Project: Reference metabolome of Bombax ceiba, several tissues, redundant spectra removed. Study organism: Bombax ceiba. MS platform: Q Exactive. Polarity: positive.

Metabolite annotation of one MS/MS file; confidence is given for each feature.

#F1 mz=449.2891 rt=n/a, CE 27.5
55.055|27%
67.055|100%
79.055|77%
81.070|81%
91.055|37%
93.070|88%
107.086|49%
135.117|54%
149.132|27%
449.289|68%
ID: The ion is C26H41O6+. (p = 0.99).
Peak assignments: 449.289: C26H41O6+ precursor; 149.132: C11H17+; 135.117: C10H15+; 107.086: C8H11+; 93.070: C7H9+; 91.055: C7H7+; 81.070: C6H9+; 79.055: C6H7+; 67.055: C5H7+; 55.055: C4H7+

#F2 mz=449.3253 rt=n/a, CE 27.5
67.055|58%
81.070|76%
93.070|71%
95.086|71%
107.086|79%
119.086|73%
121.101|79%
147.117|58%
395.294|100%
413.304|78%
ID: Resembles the [M+H-H2O]+ spectrum of cholic acid (CC(CCC(=O)O)C1CCC2C3C(O)CC4CC(O)CCC4(C)C3CC(O)C12C, m/z 391.2843); the precursor differs by +C3H6O. (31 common, 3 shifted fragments) Ion formula C27H45O5+. The scaffold is a hypothesis.
Peak assignments: 413.304: C27H41O3+ (loss of 2 H2O); 395.294: C27H39O2+ (loss of 3 H2O); 147.117: C11H15+; 121.101: C9H13+; 119.086: C9H11+; 107.086: C8H11+; 95.086: C7H11+; 93.070: C7H9+; 81.070: C6H9+; 67.055: C5H7+

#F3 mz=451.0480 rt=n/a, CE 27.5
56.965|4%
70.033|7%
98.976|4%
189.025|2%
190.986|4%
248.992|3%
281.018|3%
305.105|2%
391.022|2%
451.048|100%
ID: Unknown.

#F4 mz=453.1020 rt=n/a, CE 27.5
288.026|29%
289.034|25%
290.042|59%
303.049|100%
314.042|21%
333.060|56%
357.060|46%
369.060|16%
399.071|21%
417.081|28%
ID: Likely formula C20H20O12 ([M+H]+, ion C20H21O12+). Likely class: Benzopyrans. (p = 1.00).
Possible structures for C20H20O12 [M+H]+ (probability): COc1c(O)cc2oc3c(C4OC(CO)C(O)C(O)C4O)c(O)cc(O)c3c(=O)c2c1O (in silico) 0.05; COc1c(O)cc2oc3cc(O)c(C4OC(CO)C(O)C(O)C4O)c(O)c3c(=O)c2c1O (in silico) 0.05; other 0.90
Peak assignments: 417.081: C20H17O10+ (loss of 2 H2O); 399.071: C20H15O9+ (loss of 3 H2O); 369.060: C19H13O8+ (loss of CH8O4); 357.060: C18H13O8+ (loss of C2H8O4); 314.042: C16H10O7+•; 303.049: C15H11O7+; 290.042: C14H10O7+•; 288.026: C14H8O7+•

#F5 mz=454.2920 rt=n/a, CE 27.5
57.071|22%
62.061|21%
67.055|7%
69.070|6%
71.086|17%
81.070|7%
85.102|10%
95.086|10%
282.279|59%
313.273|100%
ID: Lipid: LPE 16:0 (C21H44NO7P, [M+H]+).
Peak assignments: 282.279: C18H36NO+; 95.086: C7H11+; 85.102: C6H13+; 81.070: C6H9+; 71.086: C5H11+; 69.070: C5H9+; 67.055: C5H7+; 62.061: C2H8NO+; 57.071: C4H9+
